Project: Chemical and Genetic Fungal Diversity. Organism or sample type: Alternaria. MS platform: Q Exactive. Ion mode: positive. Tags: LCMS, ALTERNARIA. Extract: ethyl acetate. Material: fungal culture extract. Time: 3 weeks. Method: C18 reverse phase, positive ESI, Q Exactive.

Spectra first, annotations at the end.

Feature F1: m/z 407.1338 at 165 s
57.034/0.48 "C3H5O+"
95.049/0.26 "C6H7O+"
99.044/0.42 "C5H7O2+"
121.028/1.00 "C7H5O2+"
139.039/0.76 "C7H7O3+"
147.080/0.38 "C10H11O+"
177.054/0.54 "C10H9O3+"
179.070/0.25 "C10H11O3+"
180.088/0.43
187.076/0.30 "C12H11O2+"
189.091/0.29 "C12H13O2+"
195.065/0.24 "C10H11O4+"
211.075/0.26 "C14H11O2+"
213.055/0.27
215.071/0.28 "C13H11O3+"
227.070/0.34 "C14H11O3+"
232.096/0.30
255.066/0.33 "C15H11O4+"
269.081/0.32 "C16H13O4+"
371.111/0.25 "C20H19O7+"
389.122/0.39 "C20H21O8+"
407.131/0.33 "C20H23O9+ (precursor)"
Feature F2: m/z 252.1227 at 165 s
81.070/0.16 "C6H9+"
102.091/0.31 "C5H12NO+"
109.028/0.18 "C6H5O2+"
120.057/0.42 "C8H8O+•"
123.117/0.25 "C9H15+"
137.023/0.27 "C7H5O3+"
153.066/0.48
161.060/0.26 "C10H9O2+"
164.107/0.37 "C10H14NO+"
165.066/0.18
177.054/0.16 "C10H9O3+"
179.070/0.34 "C10H11O3+"
188.107/0.38 "C12H14NO+"
206.117/1.00 "C12H16NO2+"
207.113/0.33
211.144/0.41
224.128/0.22 "C12H18NO3+"
234.112/0.23 "C13H16NO3+"
235.060/0.28
235.106/0.75
236.091/0.24 "C12H14NO4+"
252.123/0.41 "C13H18NO4+ (precursor)"
Feature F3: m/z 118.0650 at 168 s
53.039/0.07 "C4H5+"
65.039/0.04 "C5H5+"
72.081/0.02
77.038/0.01
91.054/1.00 "C7H7+"
95.049/0.17
105.045/0.03
115.054/0.02
118.065/0.52 "C8H8N+ (precursor)"
Feature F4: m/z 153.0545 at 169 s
53.039/0.04
55.018/0.04 "C3H3O+"
65.039/0.10 "C5H5+"
67.054/0.07 "C5H7+"
79.054/0.87 "C6H7+"
81.070/0.06 "C6H9+"
83.049/0.04 "C5H7O+"
85.028/0.21 "C4H5O2+"
93.033/0.15 "C6H5O+"
93.070/0.05
95.049/0.09 "C6H7O+"
97.065/0.27 "C6H9O+"
107.049/0.87 "C7H7O+"
107.085/0.05
109.028/0.07 "C6H5O2+"
110.060/0.08
111.044/0.14 "C6H7O2+"
121.028/1.00 "C7H5O2+"
122.032/0.05
125.060/0.30 "C7H9O2+"
135.044/0.34 "C8H7O2+"
153.054/0.47 "C8H9O3+ (precursor)"
Feature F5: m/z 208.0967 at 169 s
55.055/0.01
101.060/0.03
108.044/0.05
120.081/1.00 "C8H10N+ phenylalanine immonium"
121.084/0.04
122.060/0.02
131.049/0.01 "C9H7O+"
148.075/0.01
149.060/0.02 "C9H9O2+ (piece *C(Cc1ccccc1)C(=O)O)"
150.091/0.01
162.091/0.19 "C10H12NO+"
166.086/0.35 "C9H12NO2+"
167.089/0.02
180.102/0.03
208.096/0.03 "C11H14NO3+ (precursor)"
Feature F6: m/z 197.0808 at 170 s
57.034/0.06 "C3H5O+"
67.054/0.04 "C5H7+"
79.054/0.06 "C6H7+"
81.070/0.23 "C6H9+"
95.049/0.21 "C6H7O+"
97.028/0.24 "C5H5O2+"
105.070/0.06 "C8H9+"
109.065/0.26 "C7H9O+"
123.044/0.17 "C7H7O2+"
125.023/0.11 "C6H5O3+"
125.060/0.05 "C7H9O2+"
133.065/0.11 "C9H9O+"
137.060/0.65 "C8H9O2+"
139.039/0.06 "C7H7O3+"
142.050/0.06
151.075/0.10 "C9H11O2+"
153.091/0.14 "C9H13O2+"
161.059/0.07 "C10H9O2+"
179.070/0.10 "C10H11O3+"
180.102/0.04
181.086/0.07
197.081/1.00 "C10H13O4+ (precursor)"
Feature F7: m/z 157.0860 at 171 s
55.018/0.12 "C3H3O+"
55.055/0.10 "C4H7+"
58.065/0.14
60.045/0.10
69.070/0.22 "C5H9+"
72.044/0.12
73.028/0.07 "C3H5O2+"
79.054/0.17 "C6H7+"
83.049/0.08 "C5H7O+"
83.085/0.20 "C6H11+"
86.096/0.12
93.070/0.23 "C7H9+"
95.049/0.31 "C6H7O+"
96.052/0.22
97.065/0.38 "C6H9O+"
101.023/0.44 "C4H5O3+"
111.044/0.10 "C6H7O2+"
111.080/0.75 "C7H11O+"
121.065/0.15 "C8H9O+"
128.107/0.28
139.075/1.00 "C8H11O2+"
157.086/0.21 "C8H13O3+ (precursor)"
Feature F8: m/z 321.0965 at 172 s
97.028/0.18 "C5H5O2+"
123.044/0.03
127.039/0.05 "C6H7O3+"
133.028/0.08 "C8H5O2+"
151.039/1.00 "C8H7O3+"
152.042/0.05
165.054/0.52 "C9H9O3+"
173.059/0.06 "C11H9O2+"
177.054/0.04 "C10H9O3+"
179.070/0.04
181.049/0.03
201.054/0.12 "C12H9O3+"
207.065/0.26 "C11H11O4+"
219.065/0.05 "C12H11O4+"
231.065/0.04
233.044/0.11 "C12H9O5+"
257.080/0.04 "C15H13O4+"
279.084/0.04
285.075/0.13 "C16H13O5+"
303.086/0.78 "C16H15O6+"
304.089/0.08
321.096/0.16 "C16H17O7+ (precursor)"
Feature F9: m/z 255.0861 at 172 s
72.081/0.11
81.070/0.04
86.096/0.07
95.049/0.05 "C6H7O+"
99.044/1.00 "C5H7O2+"
109.028/0.06 "C6H5O2+"
121.028/0.37 "C7H5O2+"
121.065/0.07 "C8H9O+"
123.044/0.05 "C7H7O2+"
135.044/0.09 "C8H7O2+"
137.024/0.06 "C7H5O3+"
139.039/0.95 "C7H7O3+"
149.060/0.18 "C9H9O2+"
151.039/0.06 "C8H7O3+"
156.065/0.05
159.065/0.11 "C7H11O4+"
173.071/0.04
176.070/0.05
177.054/0.33 "C10H9O3+"
181.049/0.04 "C9H9O4+"
195.065/0.04 "C10H11O4+"
208.144/0.13
Feature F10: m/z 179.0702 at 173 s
55.018/0.04 "C3H3O+"
57.034/0.09 "C3H5O+"
69.034/0.04 "C4H5O+"
79.054/0.06 "C6H7+"
91.054/0.05 "C7H7+"
95.049/0.50 "C6H7O+"
105.070/0.33 "C8H9+"
107.049/0.16 "C7H7O+"
109.028/0.06 "C6H5O2+"
111.044/0.05 "C6H7O2+"
115.054/0.03 "C9H7+"
119.049/0.13 "C8H7O+"
123.008/0.04
123.044/0.03 "C7H7O2+"
133.065/0.36 "C9H9O+"
135.044/0.33 "C8H7O2+"
137.023/0.06 "C7H5O3+"
137.060/0.11 "C8H9O2+"
151.075/0.08 "C9H11O2+"
161.059/0.65 "C10H9O2+"
162.063/0.05
179.070/1.00 "C10H11O3+ (precursor)"
Feature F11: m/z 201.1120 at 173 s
69.070/0.19 "C5H9+"
71.013/0.06 "C3H3O2+"
79.054/0.03
81.070/0.04
85.028/0.25 "C4H5O2+"
85.065/0.04 "C5H9O+"
89.023/0.07 "C3H5O3+"
93.070/0.04
95.013/0.05 "C5H3O2+"
95.085/0.09 "C7H11+"
97.065/0.07 "C6H9O+"
111.044/0.04
113.023/0.84 "C5H5O3+"
113.096/0.05 "C7H13O+"
119.085/0.14 "C9H11+"
123.044/0.05 "C7H7O2+"
123.080/0.08 "C8H11O+"
137.096/0.10 "C9H13O+"
147.080/0.08 "C10H11O+"
165.091/0.21 "C10H13O2+"
183.101/1.00 "C10H15O3+"
184.105/0.06
Feature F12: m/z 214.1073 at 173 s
57.070/0.11 "C4H9+"
79.054/0.06 "C6H7+"
81.033/0.07 "C5H5O+"
81.070/0.08 "C6H9+"
83.049/0.08 "C5H7O+"
85.065/0.09 "C5H9O+"
86.096/0.14
95.049/0.15 "C6H7O+"
95.085/0.07 "C7H11+"
100.112/0.12
107.049/0.12 "C7H7O+"
111.044/0.06 "C6H7O2+"
119.049/0.18 "C8H7O+"
132.995/0.07
137.060/0.06 "C8H9O2+"
145.076/0.06
151.075/0.07 "C9H11O2+"
172.097/1.00 "C8H14NO3+"
173.071/0.06
195.092/0.12
196.096/0.07 "C10H14NO3+"
214.107/0.25 "C10H16NO4+ (precursor)"
Feature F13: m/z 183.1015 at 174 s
55.055/0.04 "C4H7+"
67.054/0.03 "C5H7+"
71.013/0.02 "C3H3O2+"
83.049/0.02 "C5H7O+"
85.028/0.10 "C4H5O2+"
93.034/0.01 "C6H5O+"
93.070/0.03 "C7H9+"
95.013/0.02
95.049/0.04 "C6H7O+"
95.085/0.03 "C7H11+"
109.101/0.02
111.044/0.10 "C6H7O2+"
113.023/0.20 "C5H5O3+"
113.964/0.02
119.085/0.05
123.044/0.14 "C7H7O2+"
123.080/0.05 "C8H11O+"
125.060/0.02
137.096/0.04 "C9H13O+"
147.080/0.03 "C10H11O+"
165.091/0.12 "C10H13O2+"
183.101/1.00 "C10H15O3+ (precursor)"
Feature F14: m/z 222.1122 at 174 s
58.066/0.16 "C3H8N+"
69.070/0.35 "C5H9+"
85.065/0.16 "C5H9O+"
86.060/0.14 "C4H8NO+"
91.054/0.15 "C7H7+"
97.065/0.21 "C6H9O+"
97.089/0.30
107.085/0.16 "C8H11+"
111.044/0.28 "C6H7O2+"
117.070/0.22 "C9H9+"
119.049/0.21 "C8H7O+"
119.085/0.13 "C9H11+"
121.065/0.14 "C8H9O+"
135.080/0.41 "C9H11O+"
145.065/0.27 "C10H9O+"
162.091/0.22 "C10H12NO+"
163.075/0.37 "C10H11O2+"
178.122/0.20 "C11H16NO+"
180.101/0.50 "C10H14NO2+"
181.086/1.00 "C10H13O3+"
205.084/0.17
222.112/0.93 "C12H16NO3+ (precursor)"
Feature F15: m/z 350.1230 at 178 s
81.070/0.16 "C6H9+"
95.049/0.18 "C6H7O+"
148.039/0.09 "C8H6NO2+"
154.050/0.12 "C7H8NO3+"
162.055/0.09 "C9H8NO2+"
164.034/0.16 "C8H6NO3+"
166.050/0.13 "C8H8NO3+"
206.045/0.24 "C10H8NO4+"
214.050/0.11 "C12H8NO3+"
224.055/0.12 "C10H10NO5+"
232.060/0.22 "C12H10NO4+"
248.055/0.09 "C12H10NO5+"
260.055/0.09 "C13H10NO5+"
268.096/0.14 "C16H14NO3+"
272.092/0.28 "C15H14NO4+"
278.065/0.11 "C13H12NO6+"
286.107/0.73 "C16H16NO4+"
290.102/0.49 "C15H16NO5+"
308.112/0.90 "C15H18NO6+"
314.102/0.15 "C17H16NO5+"
332.112/0.81 "C17H18NO6+"
350.123/1.00 "C17H20NO7+ (precursor)"
Feature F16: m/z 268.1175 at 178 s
71.049/0.04 "C4H7O+"
86.060/0.08 "C4H8NO+"
98.060/0.22 "C5H8NO+"
121.028/0.06 "C7H5O2+"
121.065/0.08 "C8H9O+"
131.049/0.04 "C9H7O+"
136.062/0.04
139.039/0.37 "C7H7O3+"
149.060/0.21 "C9H9O2+"
151.039/0.04 "C8H7O3+"
176.070/0.07 "C10H10NO2+"
177.054/0.49 "C10H9O3+"
179.070/0.06 "C10H11O3+"
191.070/0.10 "C11H11O3+"
194.081/0.06 "C10H12NO3+"
209.080/0.05 "C11H13O4+"
222.112/0.06 "C12H16NO3+"
223.016/0.10
227.010/0.05
232.096/0.04 "C13H14NO3+"
251.010/0.13
268.118/1.00 "C13H18NO5+ (precursor)"
Feature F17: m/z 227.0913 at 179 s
57.034/0.65 "C3H5O+"
59.049/0.11 "C3H7O+"
71.049/0.08 "C4H7O+"
93.070/0.09 "C7H9+"
97.028/0.24 "C5H5O2+"
99.008/0.12 "C4H3O3+"
99.044/0.12 "C5H7O2+"
109.028/0.69 "C6H5O2+"
111.044/0.09 "C6H7O2+"
111.080/0.09 "C7H11O+"
121.028/0.97 "C7H5O2+"
121.065/0.13 "C8H9O+"
137.023/0.42 "C7H5O3+"
139.039/1.00 "C7H7O3+"
149.060/0.27 "C9H9O2+"
150.091/0.36
151.039/0.34 "C8H7O3+"
153.054/0.13 "C8H9O3+"
167.070/0.17 "C9H11O3+"
169.049/0.11 "C8H9O4+"
177.054/0.34 "C10H9O3+"
227.091/0.84 "C11H15O5+ (precursor)"
Feature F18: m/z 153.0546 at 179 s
55.018/0.04 "C3H3O+"
65.039/0.06 "C5H5+"
67.054/0.06 "C5H7+"
79.054/0.97 "C6H7+"
81.070/0.06 "C6H9+"
83.049/0.06 "C5H7O+"
85.028/0.12 "C4H5O2+"
93.033/0.10 "C6H5O+"
93.070/0.06
95.049/0.11 "C6H7O+"
97.065/0.19 "C6H9O+"
107.049/1.00 "C7H7O+"
107.085/0.07
108.052/0.05
109.028/0.06 "C6H5O2+"
110.060/0.12
111.044/0.14 "C6H7O2+"
121.028/0.54 "C7H5O2+"
125.060/0.23 "C7H9O2+"
135.044/0.33 "C8H7O2+"
135.080/0.05
153.054/0.35 "C8H9O3+ (precursor)"
Feature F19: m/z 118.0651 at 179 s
53.039/0.04
65.039/0.02
72.081/0.01
79.054/0.01
91.054/1.00 "C7H7+"
95.049/0.10
105.045/0.02
115.054/0.01
118.065/0.32 "C8H8N+ (precursor)"
Feature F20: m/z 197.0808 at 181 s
57.034/0.05 "C3H5O+"
79.054/0.05 "C6H7+"
81.070/0.27 "C6H9+"
95.049/0.16 "C6H7O+"
97.028/0.23 "C5H5O2+"
105.070/0.08 "C8H9+"
109.065/0.32 "C7H9O+"
123.044/0.14 "C7H7O2+"
125.023/0.11 "C6H5O3+"
125.060/0.06 "C7H9O2+"
133.065/0.10 "C9H9O+"
137.060/0.70 "C8H9O2+"
137.096/0.07
139.039/0.06 "C7H7O3+"
142.050/0.06
151.075/0.12 "C9H11O2+"
153.091/0.15 "C9H13O2+"
154.122/0.14
161.059/0.06 "C10H9O2+"
179.070/0.10 "C10H11O3+"
181.086/0.08
197.081/1.00 "C10H13O4+ (precursor)"
Feature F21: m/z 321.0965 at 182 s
69.034/0.03
97.028/0.64 "C5H5O2+"
121.065/0.02
151.039/1.00 "C8H7O3+"
152.042/0.04
165.055/0.19 "C9H9O3+"
177.055/0.03
179.070/0.03
189.055/0.03
201.055/0.04 "C12H9O3+"
205.049/0.07 "C11H9O4+"
205.086/0.04
206.057/0.08
207.065/0.36 "C11H11O4+"
208.068/0.02
233.081/0.06 "C13H13O4+"
245.045/0.02
257.080/0.03
285.075/0.10 "C16H13O5+"
303.086/0.27 "C16H15O6+"
304.089/0.02
321.096/0.38 "C16H17O7+ (precursor)"
Feature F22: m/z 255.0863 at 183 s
93.070/0.07 "C7H9+"
95.049/0.06 "C6H7O+"
99.044/1.00 "C5H7O2+"
121.028/0.38 "C7H5O2+"
121.065/0.14 "C8H9O+"
135.044/0.13 "C8H7O2+"
139.039/0.86 "C7H7O3+"
149.060/0.39 "C9H9O2+"
150.091/0.09
153.091/0.07 "C9H13O2+"
159.065/0.09 "C7H11O4+"
163.075/0.07 "C10H11O2+"
177.054/0.52 "C10H9O3+"
181.086/0.44 "C10H13O3+"
191.070/0.34 "C11H11O3+"
192.101/0.10
195.065/0.07 "C10H11O4+"
195.101/0.23
209.081/0.93 "C11H13O4+"
219.101/0.07
237.076/0.07 "C12H13O5+"
255.086/0.56 "C12H15O6+ (precursor)"
Feature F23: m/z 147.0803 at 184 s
55.018/0.06 "C3H3O+"
69.033/0.01
79.054/0.02 "C6H7+"
91.054/0.28 "C7H7+"
92.057/0.01
103.054/0.01
105.070/0.02 "C8H9+"
107.049/0.06 "C7H7O+"
117.070/0.05 "C9H9+"
118.065/0.10
119.050/0.01
119.085/0.33 "C9H11+"
120.089/0.02
128.062/0.01
129.070/0.07 "C10H9+"
130.073/0.01
132.057/0.04 "C9H8O+•"
145.064/0.01
147.080/1.00 "C10H11O+ (precursor)"
Feature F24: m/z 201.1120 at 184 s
69.070/0.20 "C5H9+"
71.013/0.06 "C3H3O2+"
79.054/0.07 "C6H7+"
81.070/0.06 "C6H9+"
85.028/0.25 "C4H5O2+"
89.023/0.07 "C3H5O3+"
93.070/0.08 "C7H9+"
95.085/0.14 "C7H11+"
97.065/0.15 "C6H9O+"
109.101/0.05 "C8H13+"
113.023/0.77 "C5H5O3+"
119.085/0.19 "C9H11+"
122.068/0.05
123.044/0.06 "C7H7O2+"
123.080/0.11 "C8H11O+"
137.096/0.19 "C9H13O+"
147.080/0.10 "C10H11O+"
165.091/0.33 "C10H13O2+"
182.090/0.06
183.102/1.00 "C10H15O3+"
184.105/0.06
201.112/0.06 "C10H17O4+ (precursor)"
Feature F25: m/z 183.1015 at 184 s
55.055/0.05 "C4H7+"
67.054/0.04 "C5H7+"
81.070/0.03 "C6H9+"
83.049/0.03 "C5H7O+"
85.028/0.04 "C4H5O2+"
91.054/0.03 "C7H7+"
93.070/0.05 "C7H9+"
95.049/0.04 "C6H7O+"
95.085/0.04 "C7H11+"
99.044/0.02 "C5H7O2+"
109.101/0.03 "C8H13+"
111.044/0.12 "C6H7O2+"
113.023/0.07 "C5H5O3+"
113.964/0.02
119.085/0.12 "C9H11+"
122.060/0.04
123.044/0.13 "C7H7O2+"
123.080/0.04 "C8H11O+"
137.096/0.07 "C9H13O+"
147.080/0.09 "C10H11O+"
165.091/0.17 "C10H13O2+"
183.101/1.00 "C10H15O3+ (precursor)"

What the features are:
F1 (407.1338): Level 4: C20H22O9 | [M+H]+.
F2 (252.1227): Likely formula C13H17NO4 ([M+H]+, ion C13H18NO4+). Class: Carboxylic acids and derivatives. Estimated probability 0.94.
F3 (118.0650): The ion is C8H8N+. Estimated probability 1.00.
F4 (153.0545): The ion is C8H9O3+. May be an in-source fragment. Estimated probability 1.00.
F5 (208.0967): Level 2: N-acetylphenylalanine | C11H13NO3 | [M+H]+ | CC(=O)NC(Cc1ccccc1)C(=O)O
F6 (197.0808): Likely formula C10H12O4 ([M+H]+, ion C10H13O4+). Estimated probability 0.90.
F7 (157.0860): Formula only (level 4): ion C8H13O3+; adduct uncertain.
F8 (321.0965): The ion is C16H17O7+.
F9 (255.0861): The ion is C12H15O6+.
F10 (179.0702): The ion is C10H11O3+.
F11 (201.1120): The ion is C10H17O4+.
F12 (214.1073): The ion is C10H16NO4+. Estimated probability 1.00.
F13 (183.1015): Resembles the [M+H]+ spectrum of 4-tert-Butylcatechol (CC(C)(C)c1ccc(O)c(O)c1, m/z 167.1067); the precursor differs by +O. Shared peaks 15, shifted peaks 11. So [M+H]+ of C10H14O3. The scaffold is a hypothesis. Possibly an in-source product of F11.
F14 (222.1122): The ion is C12H16NO3+.
F15 (350.1230): Likely formula C17H19NO7 ([M+H]+, ion C17H20NO7+).
F16 (268.1175): The ion is C13H18NO5+. Estimated probability 0.96.
F17 (227.0913): Likely formula C11H14O5 ([M+H]+, ion C11H15O5+). Estimated probability 0.82.
Possible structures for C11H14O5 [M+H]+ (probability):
- Sarracenin, COC(=O)C1=COC2OC3CC1C2C(C)O3 (19%)
- COC(=O)C1=COC2OC3OC(C)CC2C13 (6%)
- (2'-oxodelitpyrone A, CCC(=O)C(O)c1c(OC)cc(=O)oc1C (3%)
- other (72%)
F18 (153.0546): The ion is C8H9O3+. Estimated probability 1.00.
F19 (118.0651): The ion is C8H8N+. May be an in-source fragment. Estimated probability 1.00.
F20 (197.0808): The ion is C10H13O4+.
F21 (321.0965): The ion is C16H17O7+. Estimated probability 0.99.
F22 (255.0863): The ion is C12H15O6+.
F23 (147.0803): The ion is C10H11O+.
F24 (201.1120): The ion is C10H17O4+. Estimated probability 1.00.
F25 (183.1015): The ion is C10H15O3+. Estimated probability 1.00.
